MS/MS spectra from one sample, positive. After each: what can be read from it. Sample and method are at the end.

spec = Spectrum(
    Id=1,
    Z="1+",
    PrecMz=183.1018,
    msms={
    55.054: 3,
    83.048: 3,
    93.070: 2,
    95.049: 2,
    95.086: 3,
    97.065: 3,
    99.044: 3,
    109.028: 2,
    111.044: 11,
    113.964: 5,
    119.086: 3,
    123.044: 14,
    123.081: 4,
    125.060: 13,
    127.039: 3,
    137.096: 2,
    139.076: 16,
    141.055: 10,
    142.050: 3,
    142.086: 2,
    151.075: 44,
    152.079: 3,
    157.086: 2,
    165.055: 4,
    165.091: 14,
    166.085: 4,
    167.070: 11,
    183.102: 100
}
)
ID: Ion formula C10H15O3+; adduct and structure open. Eluted at 4.9 min.
Fragment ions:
  55.054 = C4H7+
  83.048 = C5H7O+
  93.070 = C7H9+
  95.049 = C6H7O+
  95.086 = C7H11+
  97.065 = C6H9O+
  99.044 = C5H7O2+
  109.028 = C6H5O2+
  111.044 = C6H7O2+
  119.086 = C9H11+
  123.044 = C7H7O2+
  123.081 = C8H11O+
  125.060 = C7H9O2+
  127.039 = C6H7O3+
  137.096 = C9H13O+
  139.076 = C8H11O2+
  141.055 = C7H9O3+
  151.075 = C9H11O2+
  157.086 = C8H13O3+
  165.091 = C10H13O2+
  167.070 = C9H11O3+
  183.102 = precursor

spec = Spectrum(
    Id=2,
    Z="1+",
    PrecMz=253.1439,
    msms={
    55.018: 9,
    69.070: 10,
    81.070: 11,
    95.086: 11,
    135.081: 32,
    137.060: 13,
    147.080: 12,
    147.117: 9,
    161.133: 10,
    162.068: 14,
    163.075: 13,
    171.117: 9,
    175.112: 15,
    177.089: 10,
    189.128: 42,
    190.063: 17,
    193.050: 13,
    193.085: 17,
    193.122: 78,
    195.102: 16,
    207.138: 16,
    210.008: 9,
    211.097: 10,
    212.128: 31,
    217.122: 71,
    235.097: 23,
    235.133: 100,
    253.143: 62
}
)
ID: Ion formula C14H21O4+; adduct and structure open. Eluted at 4.9 min.
Fragment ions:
  55.018 = C3H3O+
  69.070 = C5H9+
  81.070 = C6H9+
  95.086 = C7H11+
  135.081 = C9H11O+
  137.060 = C8H9O2+
  147.080 = C10H11O+
  147.117 = C11H15+
  161.133 = C12H17+
  162.068 = C10H10O2+•
  163.075 = C10H11O2+
  171.117 = C13H15+
  175.112 = C12H15O+
  189.128 = C13H17O+
  193.085 = C11H13O3+
  193.122 = C12H17O2+
  195.102 = C11H15O3+
  207.138 = C13H19O2+
  211.097 = C11H15O4+
  217.122 = C14H17O2+
  235.133 = C14H19O3+
  253.143 = precursor

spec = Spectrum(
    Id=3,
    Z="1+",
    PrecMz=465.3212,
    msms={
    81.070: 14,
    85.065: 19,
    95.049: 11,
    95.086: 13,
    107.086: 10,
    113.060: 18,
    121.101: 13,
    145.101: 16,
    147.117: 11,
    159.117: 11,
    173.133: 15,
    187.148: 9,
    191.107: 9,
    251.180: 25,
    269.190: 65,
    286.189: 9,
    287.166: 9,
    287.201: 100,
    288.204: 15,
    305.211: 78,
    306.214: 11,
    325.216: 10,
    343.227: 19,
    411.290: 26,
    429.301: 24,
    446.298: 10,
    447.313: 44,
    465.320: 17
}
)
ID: Ion formula C27H45O6+; adduct and structure open. Class: Steroids and steroid derivatives. Eluted at 5.0 min.
Fragment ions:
  81.070 = C6H9+
  85.065 = C5H9O+
  95.049 = C6H7O+
  95.086 = C7H11+
  107.086 = C8H11+
  113.060 = C6H9O2+
  121.101 = C9H13+
  145.101 = C11H13+
  147.117 = C11H15+
  159.117 = C12H15+
  173.133 = C13H17+
  187.148 = C14H19+
  191.107 = C12H15O2+
  251.180 = C19H23+
  287.201 = C19H27O2+
  305.211 = C19H29O3+
  411.290 = C27H39O3+
  429.301 = C27H41O4+
  465.320 = precursor

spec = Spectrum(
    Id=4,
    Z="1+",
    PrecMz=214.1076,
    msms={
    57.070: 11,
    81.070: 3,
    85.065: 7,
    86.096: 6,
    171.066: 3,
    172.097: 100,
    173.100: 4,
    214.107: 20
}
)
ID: Ion formula C10H16NO4+; adduct and structure open. Eluted at 5.0 min.
Fragment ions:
  57.070 = C4H9+
  85.065 = C5H9O+
  86.096 = C5H12N+
  172.097 = C8H14NO3+
  214.107 = precursor

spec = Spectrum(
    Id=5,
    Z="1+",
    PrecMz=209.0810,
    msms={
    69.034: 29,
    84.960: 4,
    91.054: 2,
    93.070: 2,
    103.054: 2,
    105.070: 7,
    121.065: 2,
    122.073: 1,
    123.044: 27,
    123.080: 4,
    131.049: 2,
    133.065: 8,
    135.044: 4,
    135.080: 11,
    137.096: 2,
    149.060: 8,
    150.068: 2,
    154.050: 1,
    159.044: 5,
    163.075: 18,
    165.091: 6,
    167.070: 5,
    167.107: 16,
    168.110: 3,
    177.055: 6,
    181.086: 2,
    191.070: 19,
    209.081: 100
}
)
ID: Ion formula C11H13O4+; adduct and structure open. Eluted at 5.0 min.
Fragment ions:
  69.034 = C4H5O+
  91.054 = C7H7+
  93.070 = C7H9+
  103.054 = C8H7+
  105.070 = C8H9+
  121.065 = C8H9O+
  123.044 = C7H7O2+
  123.080 = C8H11O+
  131.049 = C9H7O+
  133.065 = C9H9O+
  135.044 = C8H7O2+
  135.080 = C9H11O+
  137.096 = C9H13O+
  149.060 = C9H9O2+
  159.044 = C10H7O2+
  163.075 = C10H11O2+
  165.091 = C10H13O2+
  167.070 = C9H11O3+
  177.055 = C10H9O3+
  181.086 = C10H13O3+
  191.070 = C11H11O3+
  209.081 = precursor

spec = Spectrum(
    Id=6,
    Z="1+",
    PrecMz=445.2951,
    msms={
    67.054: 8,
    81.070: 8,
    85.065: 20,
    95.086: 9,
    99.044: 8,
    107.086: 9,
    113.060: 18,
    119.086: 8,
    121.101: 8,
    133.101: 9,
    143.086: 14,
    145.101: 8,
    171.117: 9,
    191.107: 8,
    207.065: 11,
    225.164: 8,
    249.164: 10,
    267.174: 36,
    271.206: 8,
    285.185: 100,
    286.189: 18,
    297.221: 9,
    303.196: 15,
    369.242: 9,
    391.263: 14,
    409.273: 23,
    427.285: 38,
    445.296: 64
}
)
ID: Ion formula C27H41O5+; adduct and structure open. Eluted at 5.0 min.
Fragment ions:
  67.054 = C5H7+
  81.070 = C6H9+
  85.065 = C5H9O+
  95.086 = C7H11+
  99.044 = C5H7O2+
  107.086 = C8H11+
  113.060 = C6H9O2+
  119.086 = C9H11+
  121.101 = C9H13+
  133.101 = C10H13+
  143.086 = C11H11+
  145.101 = C11H13+
  171.117 = C13H15+
  191.107 = C12H15O2+
  207.065 = C11H11O4+
  225.164 = C17H21+
  267.174 = C19H23O+
  271.206 = C19H27O+
  285.185 = C19H25O2+
  297.221 = C21H29O+
  303.196 = C19H27O3+
  369.242 = C24H33O3+
  391.263 = C27H35O2+
  409.273 = C27H37O3+
  427.285 = C27H39O4+
  445.296 = precursor

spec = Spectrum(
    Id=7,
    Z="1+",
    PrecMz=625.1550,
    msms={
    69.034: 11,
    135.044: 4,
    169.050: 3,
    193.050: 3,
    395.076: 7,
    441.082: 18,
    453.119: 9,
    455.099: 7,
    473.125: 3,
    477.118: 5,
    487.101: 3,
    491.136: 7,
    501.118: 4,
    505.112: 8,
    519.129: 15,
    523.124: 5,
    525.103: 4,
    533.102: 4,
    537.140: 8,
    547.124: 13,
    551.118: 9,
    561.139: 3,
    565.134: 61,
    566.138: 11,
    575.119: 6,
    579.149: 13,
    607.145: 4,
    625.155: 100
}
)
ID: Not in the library, but it fragments like Blennolide H (COC(=O)C1(C2OC(=O)CC2C)CC(=O)c2c(ccc(-c3ccc4c(c3O)C(=O)CC(C(=O)OC)(C3OC(=O)CC3C)O4)c2O)O1) offset by -14.0157 = -CH2. 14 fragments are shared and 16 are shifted. Likely C31H28O14, observed as [M+H]+. Likely change: one CH2 fewer (demethylated form or lower homolog). The formula is firmer than the structure. Eluted at 5.0 min.
Fragment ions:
  169.050 = C8H9O4+
  193.050 = C10H9O4+
  395.076 = C21H15O8+
  441.082 = C22H17O10+
  453.119 = C24H21O9+
  455.099 = C23H19O10+
  477.118 = C26H21O9+
  501.118 = C28H21O9+
  505.112 = C27H21O10+
  519.129 = C28H23O10+
  523.124 = C27H23O11+
  525.103 = C26H21O12+
  537.140 = C28H25O11+
  547.124 = C29H23O11+
  551.118 = C28H23O12+
  561.139 = C30H25O11+
  565.134 = C29H25O12+
  575.119 = C30H23O12+
  579.149 = C30H27O12+
  607.145 = C31H27O13+
  625.155 = precursor

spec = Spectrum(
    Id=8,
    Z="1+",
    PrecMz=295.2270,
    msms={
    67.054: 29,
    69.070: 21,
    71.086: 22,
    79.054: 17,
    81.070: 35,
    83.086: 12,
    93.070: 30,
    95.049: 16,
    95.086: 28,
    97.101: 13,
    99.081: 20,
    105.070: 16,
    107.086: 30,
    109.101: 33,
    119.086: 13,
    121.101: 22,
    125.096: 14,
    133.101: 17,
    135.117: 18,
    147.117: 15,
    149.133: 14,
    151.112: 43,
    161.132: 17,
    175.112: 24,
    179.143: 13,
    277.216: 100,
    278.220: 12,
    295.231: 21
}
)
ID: Ion formula C18H31O3+; adduct and structure open. Eluted at 5.0 min.
Fragment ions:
  67.054 = C5H7+
  69.070 = C5H9+
  71.086 = C5H11+
  79.054 = C6H7+
  81.070 = C6H9+
  83.086 = C6H11+
  93.070 = C7H9+
  95.049 = C6H7O+
  95.086 = C7H11+
  97.101 = C7H13+
  99.081 = C6H11O+
  105.070 = C8H9+
  107.086 = C8H11+
  109.101 = C8H13+
  119.086 = C9H11+
  121.101 = C9H13+
  125.096 = C8H13O+
  133.101 = C10H13+
  135.117 = C10H15+
  147.117 = C11H15+
  149.133 = C11H17+
  151.112 = C10H15O+
  161.132 = C12H17+
  179.143 = C12H19O+
  277.216 = C18H29O2+

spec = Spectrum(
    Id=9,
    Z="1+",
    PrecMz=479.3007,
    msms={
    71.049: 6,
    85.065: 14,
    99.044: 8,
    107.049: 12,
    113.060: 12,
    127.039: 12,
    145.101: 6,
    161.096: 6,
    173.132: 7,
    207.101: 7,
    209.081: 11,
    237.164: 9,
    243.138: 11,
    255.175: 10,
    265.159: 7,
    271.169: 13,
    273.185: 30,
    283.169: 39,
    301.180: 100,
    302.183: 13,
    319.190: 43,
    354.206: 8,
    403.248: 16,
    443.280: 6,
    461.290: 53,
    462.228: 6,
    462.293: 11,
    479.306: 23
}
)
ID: Likely formula C27H42O7 ([M+H]+, ion C27H43O7+). Eluted at 5.0 min.
Fragment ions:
  71.049 = C4H7O+
  85.065 = C5H9O+
  99.044 = C5H7O2+
  107.049 = C7H7O+
  113.060 = C6H9O2+
  127.039 = C6H7O3+
  145.101 = C11H13+
  161.096 = C11H13O+
  173.132 = C13H17+
  207.101 = C12H15O3+
  209.081 = C11H13O4+
  237.164 = C18H21+
  243.138 = C16H19O2+
  255.175 = C18H23O+
  271.169 = C18H23O2+
  273.185 = C18H25O2+
  301.180 = C19H25O3+
  319.190 = C19H27O4+
  403.248 = C24H35O5+
  443.280 = C27H39O5+
  461.290 = C27H41O6+
  479.306 = precursor

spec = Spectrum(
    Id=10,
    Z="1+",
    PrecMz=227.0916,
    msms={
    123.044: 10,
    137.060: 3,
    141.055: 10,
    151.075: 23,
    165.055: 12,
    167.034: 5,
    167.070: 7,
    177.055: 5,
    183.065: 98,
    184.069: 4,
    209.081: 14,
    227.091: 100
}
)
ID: Likely formula C11H14O5 ([M+H]+, ion C11H15O5+). Eluted at 5.0 min.
Possible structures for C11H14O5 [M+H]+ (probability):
  pyrenocine B, COc1cc(=O)oc(C)c1C(=O)CC(C)O (0.21)
  Isochlamydosporol, COc1cc(=O)oc2c1C(O)OC(C)C2C (0.09)
  none of these (0.70)
Fragment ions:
  123.044 = C7H7O2+
  141.055 = C7H9O3+
  151.075 = C9H11O2+
  165.055 = C9H9O3+
  167.034 = C8H7O4+
  167.070 = C9H11O3+
  177.055 = C10H9O3+
  183.065 = C9H11O4+
  209.081 = C11H13O4+
  227.091 = precursor

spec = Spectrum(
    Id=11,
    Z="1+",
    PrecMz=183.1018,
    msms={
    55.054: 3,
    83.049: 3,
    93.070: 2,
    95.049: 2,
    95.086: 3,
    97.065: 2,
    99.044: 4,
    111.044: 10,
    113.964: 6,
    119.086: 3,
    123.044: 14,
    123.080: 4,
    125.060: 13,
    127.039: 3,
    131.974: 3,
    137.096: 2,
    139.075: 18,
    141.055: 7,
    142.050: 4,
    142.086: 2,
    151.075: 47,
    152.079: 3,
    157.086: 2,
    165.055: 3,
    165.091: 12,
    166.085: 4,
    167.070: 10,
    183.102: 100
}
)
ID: Likely formula C10H14O3 ([M+H]+, ion C10H15O3+). Eluted at 5.1 min.
Fragment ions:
  55.054 = C4H7+
  83.049 = C5H7O+
  93.070 = C7H9+
  95.049 = C6H7O+
  95.086 = C7H11+
  97.065 = C6H9O+
  99.044 = C5H7O2+
  111.044 = C6H7O2+
  119.086 = C9H11+
  123.044 = C7H7O2+
  123.080 = C8H11O+
  125.060 = C7H9O2+
  127.039 = C6H7O3+
  137.096 = C9H13O+
  139.075 = C8H11O2+
  141.055 = C7H9O3+
  151.075 = C9H11O2+
  157.086 = C8H13O3+
  165.091 = C10H13O2+
  167.070 = C9H11O3+
  183.102 = precursor

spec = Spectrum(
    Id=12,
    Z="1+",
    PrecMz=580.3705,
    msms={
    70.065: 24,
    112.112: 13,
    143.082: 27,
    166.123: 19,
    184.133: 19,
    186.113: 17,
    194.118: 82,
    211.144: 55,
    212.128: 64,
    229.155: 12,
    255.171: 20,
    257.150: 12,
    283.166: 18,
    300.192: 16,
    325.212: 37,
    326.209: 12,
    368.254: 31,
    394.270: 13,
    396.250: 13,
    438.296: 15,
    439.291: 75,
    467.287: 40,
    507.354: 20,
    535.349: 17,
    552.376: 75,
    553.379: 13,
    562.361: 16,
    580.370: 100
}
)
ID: Likely formula C29H49N5O7 ([M+H]+, ion C29H50N5O7+). Eluted at 5.1 min.
Fragment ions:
  70.065 = C4H8N+
  112.112 = C7H14N+
  143.082 = C6H11N2O2+
  166.123 = C10H16NO+
  184.133 = C10H18NO2+
  186.113 = C9H16NO3+
  194.118 = C11H16NO2+
  211.144 = C11H19N2O2+
  212.128 = C11H18NO3+
  229.155 = C11H21N2O3+
  255.171 = C13H23N2O3+
  257.150 = C12H21N2O4+
  283.166 = C14H23N2O4+
  300.192 = C14H26N3O4+
  325.212 = C17H29N2O4+
  326.209 = C18H30O5+•
  368.254 = C19H34N3O4+
  394.270 = C21H36N3O4+
  396.250 = C20H34N3O5+
  438.296 = C23H40N3O5+
  439.291 = C22H39N4O5+
  467.287 = C23H39N4O6+
  507.354 = C27H47N4O5+
  535.349 = C28H47N4O6+
  552.376 = C28H50N5O6+
  562.361 = C29H48N5O6+
  580.370 = precursor

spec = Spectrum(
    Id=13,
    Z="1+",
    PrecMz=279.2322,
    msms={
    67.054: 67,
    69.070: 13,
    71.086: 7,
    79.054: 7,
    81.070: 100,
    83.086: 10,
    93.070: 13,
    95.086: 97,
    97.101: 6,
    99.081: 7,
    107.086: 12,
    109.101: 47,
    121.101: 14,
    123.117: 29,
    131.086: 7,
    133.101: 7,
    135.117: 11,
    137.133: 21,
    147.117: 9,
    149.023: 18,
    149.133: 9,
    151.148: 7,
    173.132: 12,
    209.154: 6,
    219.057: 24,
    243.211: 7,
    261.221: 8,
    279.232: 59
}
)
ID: Ion formula C18H31O2+; adduct and structure open. Eluted at 5.1 min.
Fragment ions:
  67.054 = C5H7+
  69.070 = C5H9+
  71.086 = C5H11+
  79.054 = C6H7+
  81.070 = C6H9+
  83.086 = C6H11+
  93.070 = C7H9+
  95.086 = C7H11+
  97.101 = C7H13+
  99.081 = C6H11O+
  107.086 = C8H11+
  109.101 = C8H13+
  121.101 = C9H13+
  123.117 = C9H15+
  131.086 = C10H11+
  133.101 = C10H13+
  135.117 = C10H15+
  137.133 = C10H17+
  147.117 = C11H15+
  149.133 = C11H17+
  151.148 = C11H19+
  209.154 = C13H21O2+
  243.211 = C18H27+
  261.221 = C18H29O+
  279.232 = precursor

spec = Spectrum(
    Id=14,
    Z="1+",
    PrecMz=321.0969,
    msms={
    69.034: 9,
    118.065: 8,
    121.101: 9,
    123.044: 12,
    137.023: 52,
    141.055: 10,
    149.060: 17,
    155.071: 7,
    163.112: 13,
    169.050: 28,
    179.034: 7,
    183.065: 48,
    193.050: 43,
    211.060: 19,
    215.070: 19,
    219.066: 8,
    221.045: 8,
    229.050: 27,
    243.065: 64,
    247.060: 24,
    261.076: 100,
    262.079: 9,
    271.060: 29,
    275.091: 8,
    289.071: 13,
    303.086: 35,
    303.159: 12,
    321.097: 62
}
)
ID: Likely formula C16H16O7 ([M+H]+, ion C16H17O7+). Eluted at 5.1 min.
Possible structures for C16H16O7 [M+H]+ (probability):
  Blennolide B, COC(=O)C12Oc3cccc(O)c3C(O)=C1C(=O)CC(C)C2O (0.09)
  11-Deoxyblennolide D, COC(=O)C1(C2OC(=O)CC2C)CC(=O)c2c(O)cccc2O1 (0.04)
  none of these (0.87)
Fragment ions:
  69.034 = C4H5O+
  121.101 = C9H13+
  123.044 = C7H7O2+
  137.023 = C7H5O3+
  141.055 = C7H9O3+
  149.060 = C9H9O2+
  155.071 = C8H11O3+
  169.050 = C8H9O4+
  179.034 = C9H7O4+
  183.065 = C9H11O4+
  193.050 = C10H9O4+
  211.060 = C10H11O5+
  215.070 = C13H11O3+
  219.066 = C12H11O4+
  221.045 = C11H9O5+
  229.050 = C13H9O4+
  243.065 = C14H11O4+
  247.060 = C13H11O5+
  261.076 = C14H13O5+
  271.060 = C15H11O5+
  275.091 = C15H15O5+
  289.071 = C15H13O6+
  303.086 = C16H15O6+
  321.097 = precursor

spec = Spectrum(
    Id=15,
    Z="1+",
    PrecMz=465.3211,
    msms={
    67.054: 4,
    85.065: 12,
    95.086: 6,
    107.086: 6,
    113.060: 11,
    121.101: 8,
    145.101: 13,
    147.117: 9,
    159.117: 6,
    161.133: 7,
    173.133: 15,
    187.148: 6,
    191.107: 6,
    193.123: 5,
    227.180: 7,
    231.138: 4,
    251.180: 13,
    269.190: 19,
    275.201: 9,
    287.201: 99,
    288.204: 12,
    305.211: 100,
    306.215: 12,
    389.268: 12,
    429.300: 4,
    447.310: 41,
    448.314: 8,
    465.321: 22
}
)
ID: Ion formula C27H45O6+; adduct and structure open. Class: Steroids and steroid derivatives. Eluted at 5.1 min.
Fragment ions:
  85.065 = C5H9O+
  95.086 = C7H11+
  107.086 = C8H11+
  113.060 = C6H9O2+
  121.101 = C9H13+
  145.101 = C11H13+
  147.117 = C11H15+
  159.117 = C12H15+
  161.133 = C12H17+
  173.133 = C13H17+
  187.148 = C14H19+
  191.107 = C12H15O2+
  193.123 = C12H17O2+
  227.180 = C17H23+
  231.138 = C15H19O2+
  251.180 = C19H23+
  275.201 = C18H27O2+
  287.201 = C19H27O2+
  305.211 = C19H29O3+
  389.268 = C24H37O4+
  429.300 = C27H41O4+
  447.310 = C27H43O5+
  465.321 = precursor

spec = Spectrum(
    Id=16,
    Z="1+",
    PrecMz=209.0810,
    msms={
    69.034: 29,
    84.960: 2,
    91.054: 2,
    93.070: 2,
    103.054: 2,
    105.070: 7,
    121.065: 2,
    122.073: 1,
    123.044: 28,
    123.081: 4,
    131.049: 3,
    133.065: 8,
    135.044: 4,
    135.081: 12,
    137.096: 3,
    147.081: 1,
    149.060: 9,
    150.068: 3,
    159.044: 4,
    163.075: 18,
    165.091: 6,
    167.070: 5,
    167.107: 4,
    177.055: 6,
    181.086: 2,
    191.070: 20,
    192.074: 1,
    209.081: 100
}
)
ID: Ion formula C11H13O4+; adduct and structure open. Eluted at 5.1 min.
Fragment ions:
  69.034 = C4H5O+
  91.054 = C7H7+
  93.070 = C7H9+
  103.054 = C8H7+
  105.070 = C8H9+
  121.065 = C8H9O+
  123.044 = C7H7O2+
  123.081 = C8H11O+
  131.049 = C9H7O+
  133.065 = C9H9O+
  135.044 = C8H7O2+
  135.081 = C9H11O+
  137.096 = C9H13O+
  147.081 = C10H11O+
  149.060 = C9H9O2+
  159.044 = C10H7O2+
  163.075 = C10H11O2+
  165.091 = C10H13O2+
  167.070 = C9H11O3+
  177.055 = C10H9O3+
  181.086 = C10H13O3+
  191.070 = C11H11O3+
  209.081 = precursor

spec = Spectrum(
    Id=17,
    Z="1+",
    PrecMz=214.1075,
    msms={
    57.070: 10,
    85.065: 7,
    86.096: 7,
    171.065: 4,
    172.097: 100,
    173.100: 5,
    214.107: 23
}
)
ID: Ion formula C10H16NO4+; adduct and structure open. Eluted at 5.1 min.
Fragment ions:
  57.070 = C4H9+
  85.065 = C5H9O+
  86.096 = C5H12N+
  172.097 = C8H14NO3+
  214.107 = precursor

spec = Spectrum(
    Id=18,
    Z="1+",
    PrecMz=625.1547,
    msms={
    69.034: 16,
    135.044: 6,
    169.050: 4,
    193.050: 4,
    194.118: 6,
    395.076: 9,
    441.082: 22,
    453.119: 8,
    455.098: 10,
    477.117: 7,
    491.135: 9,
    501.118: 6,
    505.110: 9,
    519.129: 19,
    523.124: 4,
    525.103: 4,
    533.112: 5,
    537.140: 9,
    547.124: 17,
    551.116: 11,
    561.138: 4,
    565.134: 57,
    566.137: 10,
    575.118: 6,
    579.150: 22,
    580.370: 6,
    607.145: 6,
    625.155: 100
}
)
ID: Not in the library, but it fragments like Blennolide H (COC(=O)C1(C2OC(=O)CC2C)CC(=O)c2c(ccc(-c3ccc4c(c3O)C(=O)CC(C(=O)OC)(C3OC(=O)CC3C)O4)c2O)O1) offset by -14.0157 = -CH2. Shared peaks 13, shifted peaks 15. So [M+H]+ of C31H28O14. The scaffold is a hypothesis. Eluted at 5.2 min.
Fragment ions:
  169.050 = C8H9O4+
  193.050 = C10H9O4+
  395.076 = C21H15O8+
  441.082 = C22H17O10+
  453.119 = C24H21O9+
  455.098 = C23H19O10+
  477.117 = C26H21O9+
  491.135 = C27H23O9+
  501.118 = C28H21O9+
  519.129 = C28H23O10+
  523.124 = C27H23O11+
  525.103 = C26H21O12+
  537.140 = C28H25O11+
  547.124 = C29H23O11+
  561.138 = C30H25O11+
  565.134 = C29H25O12+
  575.118 = C30H23O12+
  579.150 = C30H27O12+
  607.145 = C31H27O13+
  625.155 = precursor

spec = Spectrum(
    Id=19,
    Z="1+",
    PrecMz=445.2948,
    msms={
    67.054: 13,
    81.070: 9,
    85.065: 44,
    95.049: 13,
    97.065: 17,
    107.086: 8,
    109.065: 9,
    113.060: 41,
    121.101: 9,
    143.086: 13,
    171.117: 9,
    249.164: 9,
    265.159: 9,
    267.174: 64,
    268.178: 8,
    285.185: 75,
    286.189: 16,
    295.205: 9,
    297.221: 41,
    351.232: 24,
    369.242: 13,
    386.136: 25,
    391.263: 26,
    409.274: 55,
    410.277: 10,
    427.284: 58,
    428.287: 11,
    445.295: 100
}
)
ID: Ion formula C27H41O5+; adduct and structure open. Eluted at 5.2 min.
Fragment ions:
  67.054 = C5H7+
  81.070 = C6H9+
  85.065 = C5H9O+
  95.049 = C6H7O+
  97.065 = C6H9O+
  107.086 = C8H11+
  109.065 = C7H9O+
  113.060 = C6H9O2+
  121.101 = C9H13+
  143.086 = C11H11+
  171.117 = C13H15+
  267.174 = C19H23O+
  285.185 = C19H25O2+
  295.205 = C21H27O+
  297.221 = C21H29O+
  351.232 = C24H31O2+
  369.242 = C24H33O3+
  391.263 = C27H35O2+
  409.274 = C27H37O3+
  427.284 = C27H39O4+
  445.295 = precursor

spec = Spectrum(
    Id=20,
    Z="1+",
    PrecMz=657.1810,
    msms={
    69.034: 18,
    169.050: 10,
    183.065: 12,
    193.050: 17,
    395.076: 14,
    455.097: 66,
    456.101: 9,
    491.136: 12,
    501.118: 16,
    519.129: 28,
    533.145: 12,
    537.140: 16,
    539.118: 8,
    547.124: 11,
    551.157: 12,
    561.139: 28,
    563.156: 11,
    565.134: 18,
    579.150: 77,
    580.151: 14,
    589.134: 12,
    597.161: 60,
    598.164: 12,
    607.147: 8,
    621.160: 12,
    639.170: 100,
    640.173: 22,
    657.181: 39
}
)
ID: Ion formula C32H33O15+; adduct and structure open. Eluted at 5.2 min.
Fragment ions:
  69.034 = C4H5O+
  169.050 = C8H9O4+
  183.065 = C9H11O4+
  193.050 = C10H9O4+
  395.076 = C21H15O8+
  455.097 = C23H19O10+
  519.129 = C28H23O10+
  533.145 = C29H25O10+
  537.140 = C28H25O11+
  539.118 = C27H23O12+
  547.124 = C29H23O11+
  551.157 = C29H27O11+
  561.139 = C30H25O11+
  563.156 = C30H27O11+
  565.134 = C29H25O12+
  579.150 = C30H27O12+
  589.134 = C31H25O12+
  597.161 = C30H29O13+
  607.147 = C31H27O13+
  621.160 = C32H29O13+
  639.170 = C32H31O14+
  657.181 = precursor

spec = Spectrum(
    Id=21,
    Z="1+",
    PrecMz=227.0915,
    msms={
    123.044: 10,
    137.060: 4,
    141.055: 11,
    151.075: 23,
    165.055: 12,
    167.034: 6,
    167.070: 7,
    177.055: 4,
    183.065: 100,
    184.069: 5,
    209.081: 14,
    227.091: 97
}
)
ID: Likely formula C11H14O5 ([M+H]+, ion C11H15O5+). Eluted at 5.2 min.
Possible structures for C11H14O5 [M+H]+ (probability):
  pyrenocine B, COc1cc(=O)oc(C)c1C(=O)CC(C)O (0.21)
  Isochlamydosporol, COc1cc(=O)oc2c1C(O)OC(C)C2C (0.09)
  none of these (0.70)
Fragment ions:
  123.044 = C7H7O2+
  141.055 = C7H9O3+
  151.075 = C9H11O2+
  165.055 = C9H9O3+
  167.034 = C8H7O4+
  167.070 = C9H11O3+
  177.055 = C10H9O3+
  183.065 = C9H11O4+
  209.081 = C11H13O4+
  227.091 = precursor

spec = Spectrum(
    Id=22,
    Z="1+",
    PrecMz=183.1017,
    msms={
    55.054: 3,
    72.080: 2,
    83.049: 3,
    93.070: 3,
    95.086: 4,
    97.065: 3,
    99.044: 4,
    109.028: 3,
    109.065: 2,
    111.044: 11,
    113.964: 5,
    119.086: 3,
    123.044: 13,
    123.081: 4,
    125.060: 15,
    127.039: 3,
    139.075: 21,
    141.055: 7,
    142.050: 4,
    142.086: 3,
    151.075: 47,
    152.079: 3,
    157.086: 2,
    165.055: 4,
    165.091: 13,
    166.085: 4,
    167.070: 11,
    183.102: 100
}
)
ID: Ion formula C10H15O3+; adduct and structure open. Eluted at 5.3 min.
Fragment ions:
  55.054 = C4H7+
  83.049 = C5H7O+
  93.070 = C7H9+
  95.086 = C7H11+
  97.065 = C6H9O+
  99.044 = C5H7O2+
  109.028 = C6H5O2+
  109.065 = C7H9O+
  111.044 = C6H7O2+
  119.086 = C9H11+
  123.044 = C7H7O2+
  123.081 = C8H11O+
  125.060 = C7H9O2+
  127.039 = C6H7O3+
  139.075 = C8H11O2+
  141.055 = C7H9O3+
  151.075 = C9H11O2+
  157.086 = C8H13O3+
  165.091 = C10H13O2+
  167.070 = C9H11O3+
  183.102 = precursor

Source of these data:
Organism or sample type: Alternaria
MS platform: Q Exactive
Study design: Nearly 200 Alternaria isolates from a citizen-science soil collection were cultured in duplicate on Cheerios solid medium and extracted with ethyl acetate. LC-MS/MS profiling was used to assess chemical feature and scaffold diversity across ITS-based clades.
Material: fungal culture extract
Extract: ethyl acetate
Time: 3 weeks
Method: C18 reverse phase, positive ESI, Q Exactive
Study: Chemical and Genetic Fungal Diversity
